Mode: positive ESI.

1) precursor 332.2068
81.0697 2
95.0490 6 C6H7O+
95.0854 2
107.0491 3
111.0440 5 C6H7O2+
123.0803 2
135.0440 7 C8H7O2+ (C8H23NO4 lost)
145.1012 4
149.0960 7 C10H13O+ (C6H17NO5 lost)
163.1117 3
167.0702 9 C9H11O3+ (C7H19NO3 lost)
177.1274 3
187.1116 5 C13H15O+ (C3H15NO5 lost)
191.1066 25
205.1222 14 C13H17O2+ (C3H13NO4 lost)
209.1171 9
215.1065 5 C14H15O2+ (C2H15NO4 lost)
219.1377 3
223.1327 36 C13H19O3+ (C3H11NO3 lost)
233.1170 44 C14H17O3+ (C2H13NO3 lost)
237.1482 3
247.1325 2
251.1276 22 C14H19O4+ (C2H11NO2 lost)
265.1433 100 C15H21O4+ (CH9NO2 lost)
283.1538 6 C15H23O5+ (CH7NO lost)
297.1694 7 C16H25O5+ (H2O + NH3 lost)
Identity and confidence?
Likely formula C16H26O6 ([M+NH4]+, ion C16H30NO6+). Retention 491 s.

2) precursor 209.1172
55.0541 11 C4H7+ (C8H10O3 lost)
57.0333 11 C3H5O+ (C9H12O2 lost)
67.0540 13 C5H7+ (C7H10O3 lost)
79.0539 21 C6H7+ (C6H10O3 lost)
81.0696 15 C6H9+ (C6H8O3 lost)
83.0488 12 C5H7O+ (C7H10O2 lost)
91.0539 12 C7H7+ (C5H10O3 lost)
93.0696 34 C7H9+ (C5H8O3 lost)
95.0488 12 C6H7O+ (C6H10O2 lost)
95.0852 16 C7H11+ (C5H6O3 lost)
97.0644 9 C6H9O+ (C6H8O2 lost)
105.0696 11 C8H9+ (C4H8O3 lost)
107.0853 29 C8H11+ (C4H6O3 lost)
109.0646 12 C7H9O+ (C5H8O2 lost)
111.0438 100 C6H7O2+ (C6H10O lost)
119.0852 13 C9H11+ (C3H6O3 lost)
121.0645 15 C8H9O+ (C4H8O2 lost)
121.1009 18 C9H13+ (C3H4O3 lost)
125.0594 100 C7H9O2+ (C5H8O lost)
131.0853 11 C10H11+ (C2H6O3 lost)
135.0802 21 C9H11O+ (C3H6O2 lost)
135.1166 19 C10H15+ (C2H2O3 lost)
145.1008 10
149.0594 13 C9H9O2+ (C3H8O lost)
149.0958 30 C10H13O+ (C2H4O2 lost)
149.1322 10
151.1115 10
163.1114 27
165.0697 9
166.0775 10
179.0852 13
181.1008 15
191.1063 8 C12H15O2+ (H2O lost)
191.1427 10
194.1087 16
209.1169 40 precursor
Identity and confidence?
Level 3: related to the [M+H-H2O]+ ion of 3-(2-methylpropyl)-3a,4,5,6-tetrahydro-2-benzofuran-1(3h)-one, CC(C)CC1OC(=O)C2=CCCCC21, with +O2 (+31.9898 Da). That gives C12H17O3+. Treat the relationship as a lead only. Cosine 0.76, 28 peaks. Retention 498 s.

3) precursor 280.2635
56.0493 4 C3H6N+
57.0696 3 C4H9+
58.0285 3 C2H4NO+
67.0539 11 C5H7+
69.0695 12 C5H9+
79.0539 5 C6H7+
81.0695 15 C6H9+ (C12H25NO lost)
82.0647 5 C5H8N+ (C13H26O lost)
83.0488 2 C5H7O+ (C13H27N lost)
83.0851 9 C6H11+ (C12H23NO lost)
86.0596 2 C4H8NO+ (C14H26 lost)
91.0539 5 C7H7+ (C11H27NO lost)
93.0695 7 C7H9+ (C11H25NO lost)
95.0851 11 C7H11+ (C11H23NO lost)
97.1008 3 C7H13+ (C11H21NO lost)
98.0597 2 C5H8NO+ (C13H26 lost)
100.0753 3 C5H10NO+ (C13H24 lost)
105.0695 5 C8H9+ (C10H25NO lost)
107.0852 4 C8H11+ (C10H23NO lost)
109.1008 5 C8H13+ (C10H21NO lost)
112.0753 3 C6H10NO+ (C12H24 lost)
119.0851 5 C9H11+ (C9H23NO lost)
121.1008 4 C9H13+ (C9H21NO lost)
123.0801 2 C8H11O+ (C10H23N lost)
123.1165 2 C9H15+ (C9H19NO lost)
133.1009 4 C10H13+ (C8H21NO lost)
161.0957 2
189.0903 2
203.0700 3
203.1062 2
221.1169 3
221.1319 2
223.1112 3
250.2525 8 C17H32N+ (CH2O lost)
262.2525 5 C18H32N+ (H2O lost)
280.2631 100 precursor
Annotation?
Ion formula C18H34NO+; adduct and structure open. Retention 500 s.

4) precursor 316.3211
70.0648 4
71.0852 8 C5H11+
74.0597 1
85.1009 5 C6H13+
88.0754 14
106.0860 28
134.0808 1
165.0908 2
189.0907 1
205.1221 1
221.1169 1
225.1118 1
235.0961 1
249.1118 1
249.1484 1
256.2632 3 C16H34NO+ (C3H8O lost)
267.1225 1
267.1589 2
285.1329 1
316.3208 100 precursor
What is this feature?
Ion formula C19H42NO2+; adduct and structure open. Retention 501 s.

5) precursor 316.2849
70.0648 16 C4H8N+
71.0852 27 C5H11+
74.0597 3
85.1008 19 C6H13+
88.0753 49 C4H10NO+
102.0909 4 C5H12NO+
106.0859 100 C4H12NO2+
165.0904 2
205.1217 2
249.1480 5
256.2630 8 C16H34NO+ (C2H4O2 lost)
267.1586 11
298.3101 3
316.2848 26 precursor
Best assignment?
Ion formula C18H38NO3+; adduct and structure open. Retention 503 s.
Structure candidates for C18H37NO3 [M+H]+, most likely first: N,N-bis(2-hydroxyethyl)tetradecanamide, CCCCCCCCCCCCCC(=O)N(CCO)CCO 0.25; none of these 0.75

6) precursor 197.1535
55.0176 37 C3H3O+ (C9H18O lost)
55.0540 19 C4H7+ (C8H14O2 lost)
57.0332 100 C3H5O+ (C9H16O lost)
67.0538 54 C5H7+ (C7H14O2 lost)
69.0695 11 C5H9+ (C7H12O2 lost)
79.0538 32 C6H7+ (C6H14O2 lost)
81.0694 44 C6H9+ (C6H12O2 lost)
83.0487 18 C5H7O+ (C7H14O lost)
85.0643 12 C5H9O+ (C7H12O lost)
91.0538 32 C7H7+ (C5H14O2 lost)
93.0695 23 C7H9+ (C5H12O2 lost)
95.0487 21 C6H7O+ (C6H14O lost)
95.0851 38 C7H11+ (C5H10O2 lost)
105.0695 27 C8H9+ (C4H12O2 lost)
107.0851 33 C8H11+ (C4H10O2 lost)
109.0645 30 C7H9O+ (C5H12O lost)
109.1008 40 C8H13+ (C4H8O2 lost)
119.0851 49 C9H11+ (C3H10O2 lost)
123.0800 50 C8H11O+ (C4H10O lost)
125.0957 32 C8H13O+ (C4H8O lost)
133.1008 16 C10H13+ (C2H8O2 lost)
137.0594 27
137.0958 46 C9H13O+ (C3H8O lost)
141.0695 36
153.0696 14
154.0774 34
155.0852 41
156.0931 10
161.1322 10 C12H17+ (2 H2O lost)
165.0907 12
167.0852 31
169.0643 12
169.1009 61
179.0852 15
182.0723 23
182.1087 53
Best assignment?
Ion formula C12H21O2+; adduct and structure open. Retention 505 s.

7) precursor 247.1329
81.0695 9 C6H9+ (C9H10O3 lost)
91.0539 9 C7H7+ (C8H12O3 lost)
93.0695 10 C7H9+ (C8H10O3 lost)
95.0851 14 C7H11+ (C8H8O3 lost)
105.0695 15 C8H9+ (C7H10O3 lost)
107.0852 10 C8H11+ (C7H8O3 lost)
117.0695 14 C9H9+ (C6H10O3 lost)
119.0851 16 C9H11+ (C6H8O3 lost)
124.0866 12
125.0593 13 C7H9O2+ (C8H10O lost)
131.0852 29 C10H11+ (C5H8O3 lost)
133.1008 9 C10H13+ (C5H6O3 lost)
143.0852 10 C11H11+ (C4H8O3 lost)
145.0644 11 C10H9O+ (C5H10O2 lost)
145.1008 30 C11H13+ (C4H6O3 lost)
149.0594 91 C9H9O2+ (C6H10O lost)
159.0802 24 C11H11O+ (C4H8O2 lost)
159.1165 30 C12H15+ (C3H4O3 lost)
163.0750 10 C10H11O2+ (C5H8O lost)
169.1009 10 C13H13+ (C2H6O3 lost)
173.0594 9 C11H9O2+ (C4H10O lost)
173.0957 25 C12H13O+ (C3H6O2 lost)
173.1322 25 C13H17+ (C2H2O3 lost)
177.0907 10 C11H13O2+ (C4H6O lost)
183.1166 11 C14H15+ (CH2O2 + H2O lost)
187.0750 26 C12H11O2+ (C3H8O lost)
187.1114 48 C13H15O+ (C2H4O2 lost)
187.1478 16
201.1271 23 C14H17O+ (CH2O2 lost)
205.1221 15 C13H17O2+ (C2H2O lost)
215.0702 10
215.1066 11 C14H15O2+ (CH4O lost)
219.1378 17 C14H19O2+ (CO lost)
229.1220 24 C15H17O2+ (H2O lost)
229.1586 11
247.1327 100 precursor
Which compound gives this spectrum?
Ion formula C15H19O3+; adduct and structure open. Retention 513 s.

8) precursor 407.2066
81.0695 22 C6H9+
107.0852 22 C8H11+
109.0646 20 C7H9O+
121.0644 19 C8H9O+
133.1009 20 C10H13+
145.1009 20 C11H13+
157.1008 20 C12H13+
173.0957 25 C12H13O+
199.1116 20 C14H15O+
227.1061 25 C15H15O2+ (C7H16O5 lost)
241.1218 32 C16H17O2+ (C6H14O5 lost)
255.1010 19
255.1376 32 C17H19O2+ (C5H12O5 lost)
259.1324 21 C16H19O3+ (C6H12O4 lost)
269.1532 25 C18H21O2+ (C4H10O5 lost)
273.1118 21 C16H17O4+ (C6H14O3 lost)
273.1482 21 C17H21O3+ (C5H10O4 lost)
283.1327 23
287.1273 26 C17H19O4+ (C5H12O3 lost)
287.1640 23 C18H23O3+ (C4H8O4 lost)
297.1118 21
297.1482 35 C19H21O3+ (C3H10O4 lost)
301.1431 27 C18H21O4+ (C4H10O3 lost)
311.1638 21 C20H23O3+ (C2H8O4 lost)
315.1221 25
315.1587 40 C19H23O4+ (C3H8O3 lost)
329.1379 24 C19H21O5+ (C3H10O2 lost)
329.1743 35 C20H25O4+ (C2H6O3 lost)
347.1482 27 C19H23O6+ (C3H8O lost)
347.1849 30 C20H27O5+ (C2H4O2 lost)
357.1694 33 C21H25O5+ (CH6O2 lost)
375.1439 28
375.1800 56 C21H27O6+ (CH4O lost)
389.1590 20
389.1958 36 C22H29O6+ (H2O lost)
407.2059 100 precursor
Identity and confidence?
Likely formula C22H30O7 ([M+H]+, ion C22H31O7+). Retention 517 s.

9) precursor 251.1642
67.0540 15 C5H7+ (C10H16O3 lost)
81.0696 37 C6H9+ (C9H14O3 lost)
91.0540 17 C7H7+ (C8H16O3 lost)
93.0696 25 C7H9+ (C8H14O3 lost)
95.0853 28 C7H11+ (C8H12O3 lost)
97.0645 16 C6H9O+ (C9H14O2 lost)
105.0697 19 C8H9+ (C7H14O3 lost)
107.0853 28 C8H11+ (C7H12O3 lost)
109.0646 19 C7H9O+ (C8H14O2 lost)
109.1010 18 C8H13+ (C7H10O3 lost)
119.0853 17 C9H11+ (C6H12O3 lost)
121.0645 20 C8H9O+ (C7H14O2 lost)
121.1009 31 C9H13+ (C6H10O3 lost)
123.0802 19 C8H11O+ (C7H12O2 lost)
125.0595 18 C7H9O2+ (C8H14O lost)
131.0854 33 C10H11+ (C5H12O3 lost)
133.1010 16 C10H13+ (C5H10O3 lost)
135.0803 30 C9H11O+ (C6H12O2 lost)
145.1010 30 C11H13+ (C4H10O3 lost)
149.0959 28 C10H13O+ (C5H10O2 lost)
159.0803 19
159.1167 27 C12H15+ (C3H8O3 lost)
163.0752 18 C10H11O2+ (C5H12O lost)
163.1116 19 C11H15O+ (C4H8O2 lost)
173.0960 22
173.1323 18 C13H17+ (C2H6O3 lost)
177.0908 87 C11H13O2+ (C4H10O lost)
177.1273 21 C12H17O+ (C3H6O2 lost)
191.0702 17
191.1065 45 C12H15O2+ (C3H8O lost)
191.1430 25 C13H19O+ (C2H4O2 lost)
219.1015 16
219.1379 27
223.1116 17
233.1535 24 C15H21O2+ (H2O lost)
251.1642 100 precursor
Identity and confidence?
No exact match. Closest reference: 2-Methyl-6-methylidene-9-propan-2-yl-11-oxatricyclo[6.2.1.01,5]undecan-8-ol, C=C1CC2(O)OC3(CC2C(C)C)C(C)CCC13 ([M+H-H2O]+ 219.1743), shifted by +31.9898 (+O2). Ion formula C15H23O3+. The formula is firmer than the structure. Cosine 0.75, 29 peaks. Retention 523 s.

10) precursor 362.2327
69.0697 7 C5H9+
81.0697 6 C6H9+
88.0392 6 C3H6NO2+
91.0541 13 C7H7+
93.0697 5 C7H9+
95.0854 6 C7H11+
97.0646 5 C6H9O+
99.0438 4 C5H7O2+
105.0697 9 C8H9+
107.0854 8 C8H11+
111.0439 5 C6H7O2+
111.0803 4 C7H11O+
119.0854 5 C9H11+
129.0697 10 C10H9+
133.0647 6 C9H9O+
135.0803 5 C9H11O+
135.1167 6 C10H15+
153.0909 12 C9H13O2+
174.0912 43 C11H12NO+ (C10H20O3 lost)
175.0753 8 C11H11O2+ (C10H21NO2 lost)
181.0857 9 C10H13O3+ (C11H19NO lost)
192.1017 100 C11H14NO2+ (C10H18O2 lost)
203.1066 4 C13H15O2+ (C8H17NO2 lost)
210.1122 68 C11H16NO3+ (C10H16O lost)
213.1118 7 C11H17O4+ (C10H15N lost)
285.1482 5 C18H21O3+ (C3H11NO lost)
299.1640 14 C19H23O3+ (C2H9NO lost)
302.1453 6
302.1771 7
327.1584 4
330.1383 5
330.1722 8
344.1920 6
344.2220 13 C21H30NO3+ (H2O lost)
345.1695 8
362.2321 38 precursor
Best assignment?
Ion formula C21H32NO4+; adduct and structure open. Retention 526 s.

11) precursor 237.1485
67.0541 38 C5H7+ (C9H14O3 lost)
69.0697 28 C5H9+ (C9H12O3 lost)
79.0540 24 C6H7+ (C8H14O3 lost)
81.0697 62 C6H9+ (C8H12O3 lost)
91.0541 21 C7H7+ (C7H14O3 lost)
93.0697 49 C7H9+ (C7H12O3 lost)
95.0489 100 C6H7O+ (C8H14O2 lost)
95.0853 75 C7H11+ (C7H10O3 lost)
105.0698 25 C8H9+ (C6H12O3 lost)
107.0853 63 C8H11+ (C6H10O3 lost)
109.0646 32 C7H9O+ (C7H12O2 lost)
109.1010 47 C8H13+ (C6H8O3 lost)
117.0696 22 C9H9+ (C5H12O3 lost)
119.0853 36 C9H11+ (C5H10O3 lost)
121.0646 27 C8H9O+ (C6H12O2 lost)
121.1010 64 C9H13+ (C5H8O3 lost)
123.0802 27 C8H11O+ (C6H10O2 lost)
131.0854 28 C10H11+ (C4H10O3 lost)
133.1010 30 C10H13+ (C4H8O3 lost)
135.0803 37 C9H11O+ (C5H10O2 lost)
135.1166 46 C10H15+ (C4H6O3 lost)
137.0959 52 C9H13O+ (C5H8O2 lost)
145.1010 34 C11H13+ (C3H8O3 lost)
149.0959 30 C10H13O+ (C4H8O2 lost)
159.1167 58 C12H15+ (C2H6O3 lost)
161.1323 26
163.0752 23
163.1116 62 C11H15O+ (C3H6O2 lost)
177.0908 33
177.1272 82 C12H17O+ (C2H4O2 lost)
177.1635 42
179.1428 31
195.1165 21
205.1222 48 C13H17O2+ (CH4O lost)
219.1742 32
237.1482 57 precursor
What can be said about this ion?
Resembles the [M+H-H2O]+ spectrum of FA 18:3;O2 (m/z 293.2111); the precursor differs by -C4H8. Ion formula C14H21O3+. The scaffold is a hypothesis. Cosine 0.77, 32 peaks. Retention 527 s.

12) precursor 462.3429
86.0960 2
104.1066 50 C5H14NO+
132.1015 12 C6H14NO2+
462.3418 100 precursor
Annotation?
Ion formula C24H48NO7+; adduct and structure open. Retention 528 s.

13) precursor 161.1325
55.0541 9 C4H7+ (C8H10 lost)
67.0540 12 C5H7+ (C7H10 lost)
69.0696 7 C5H9+ (C7H8 lost)
77.0384 2
79.0539 16 C6H7+ (C6H10 lost)
81.0696 22 C6H9+ (C6H8 lost)
91.0540 41 C7H7+ (C5H10 lost)
93.0697 19 C7H9+ (C5H8 lost)
95.0489 4
95.0853 8 C7H11+ (C5H6 lost)
103.0540 3 C8H7+ (C4H10 lost)
105.0445 2
105.0697 76 C8H9+ (C4H8 lost)
107.0853 5 C8H11+ (C4H6 lost)
115.0540 2
117.0696 8 C9H9+ (C3H8 lost)
119.0853 78 C9H11+ (C3H6 lost)
121.0644 2
128.0619 5
131.0854 6 C10H11+ (C2H6 lost)
133.0647 5
133.1010 48 C10H13+ (C2H4 lost)
143.0854 4
146.0725 5
146.1089 2
159.1168 2
161.1324 100 precursor
Annotation?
Ion formula C12H17+; adduct and structure open. Retention 531 s.

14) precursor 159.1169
55.9342 2
67.0540 3 C5H7+ (C7H8 lost)
79.0539 4 C6H7+ (C6H8 lost)
81.0696 4 C6H9+ (C6H6 lost)
91.0540 25 C7H7+ (C5H8 lost)
93.0696 2
95.0488 1
103.0540 5 C8H7+ (C4H8 lost)
105.0697 17 C8H9+ (C4H6 lost)
115.0540 7 C9H7+ (C3H8 lost)
116.0618 7 C9H8+•
117.0696 33 C9H9+ (C3H6 lost)
119.0853 8 C9H11+ (C3H4 lost)
128.0619 2
129.0697 17 C10H9+ (C2H6 lost)
130.0776 5
131.0490 3
131.0854 56 C10H11+ (C2H4 lost)
141.0697 4
143.0854 2
144.0568 6
144.0932 17 C11H12+•
157.1011 3
159.1167 100 precursor
Annotation?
Ion formula C12H15+; adduct and structure open. Retention 533 s.

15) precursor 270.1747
57.0697 2
158.0493 100
214.1118 48 C8H16N5S+ (C4H8 lost)
270.1744 80 precursor
Which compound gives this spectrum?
Likely formula C12H23N5S ([M+H]+, ion C12H24N5S+). Likely class: Triazines. Retention 537 s.
Structure candidates for C12H23N5S [M+H]+, most likely first: CSc1nc(NC(C)(C)C)nc(NC(C)(C)C)n1 0.45; none of these 0.55

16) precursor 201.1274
55.0542 8 C4H7+ (C10H10O lost)
67.0541 6 C5H7+ (C9H10O lost)
79.0540 5 C6H7+ (C8H10O lost)
81.0697 17 C6H9+ (C8H8O lost)
91.0540 10 C7H7+ (C7H10O lost)
93.0697 4 C7H9+ (C7H8O lost)
95.0853 14 C7H11+ (C7H6O lost)
105.0697 13 C8H9+ (C6H8O lost)
107.0854 5 C8H11+ (C6H6O lost)
117.0697 10 C9H9+ (C5H8O lost)
119.0853 13 C9H11+ (C5H6O lost)
129.0697 7 C10H9+ (C4H8O lost)
131.0854 19 C10H11+ (C4H6O lost)
133.1010 7 C10H13+ (C4H4O lost)
137.1323 7
141.0697 5 C11H9+ (C3H8O lost)
142.0775 8 C11H10+•
143.0854 12 C11H11+ (C3H6O lost)
144.0932 5
145.0646 7 C10H9O+ (C4H8 lost)
145.1010 28 C11H13+ (C3H4O lost)
147.1167 4 C11H15+ (C3H2O lost)
155.0854 11 C12H11+ (C2H6O lost)
157.1010 8 C12H13+ (C2H4O lost)
158.0726 6
158.1088 6
159.0803 13 C11H11O+ (C3H6 lost)
159.1167 26 C12H15+ (C2H2O lost)
168.0933 4
171.0802 8 C12H11O+ (C2H6 lost)
173.0959 18 C12H13O+ (C2H4 lost)
173.1323 14 C13H17+ (CO lost)
183.0802 4
183.1166 7 C14H15+ (H2O lost)
186.1037 72 C13H14O+•
201.1272 100 precursor
Which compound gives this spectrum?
Ion formula C14H17O+; adduct and structure open. Retention 538 s.

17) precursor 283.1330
81.0696 3
93.0695 2
95.0852 4
105.0695 2
107.0853 3
109.0644 2
109.1009 2
119.0852 3
121.1009 3
133.1009 2
135.0802 2
145.1008 3
159.1165 2
163.1114 2
173.0957 2
181.1008 4
191.1064 3
194.1087 3
195.1165 6 C15H15+ (C3H4O3 lost)
209.0958 4 C15H13O+ (C3H6O2 lost)
209.1322 4 C16H17+ (C2H2O3 lost)
213.1272 2
223.1114 8 C16H15O+ (C2H4O2 lost)
223.1325 3
223.1477 6
237.1270 5 C17H17O+ (CH2O2 lost)
237.1633 2
241.1219 4
251.1063 2
255.1376 3
265.1219 100 C18H17O2+ (H2O lost)
265.1574 3
283.1325 67 precursor
Best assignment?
Ion formula C18H19O3+; adduct and structure open. May be an in-source fragment. Retention 540 s.

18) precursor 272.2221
57.0697 5 C4H9+
67.0540 6 C5H7+
69.0696 11 C5H9+
71.0852 4
79.0539 2
81.0695 13 C6H9+ (C9H21NO3 lost)
83.0852 10 C6H11+ (C9H19NO3 lost)
93.0696 5 C7H9+ (C8H21NO3 lost)
95.0852 22 C7H11+ (C8H19NO3 lost)
97.0644 4 C6H9O+ (C9H21NO2 lost)
97.1008 11 C7H13+ (C8H17NO3 lost)
107.0852 7 C8H11+ (C7H19NO3 lost)
109.1009 7 C8H13+ (C7H17NO3 lost)
111.0801 4
111.1166 4
121.1009 16 C9H13+ (C6H17NO3 lost)
124.1118 3
125.0958 3
135.1165 7 C10H15+ (C5H15NO3 lost)
138.1274 5 C9H16N+ (C6H14O3 lost)
152.1431 3
177.1634 19 C13H21+ (C2H9NO3 lost)
187.1478 6 C14H19+ (CH11NO3 lost)
194.1900 20 C13H24N+ (C2H6O3 lost)
195.1740 11 C13H23O+ (C2H7NO2 lost)
204.1743 2
212.2006 6 C13H26NO+ (C2H4O2 lost)
240.1667 3
240.1954 100 C14H26NO2+ (CH4O lost)
241.1796 3
What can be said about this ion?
Ion formula C15H30NO3+; adduct and structure open. Retention 543 s.

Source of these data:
Acquired on: Orbitrap Fusion Lumos
Material: marine dissolved organic matter
Method: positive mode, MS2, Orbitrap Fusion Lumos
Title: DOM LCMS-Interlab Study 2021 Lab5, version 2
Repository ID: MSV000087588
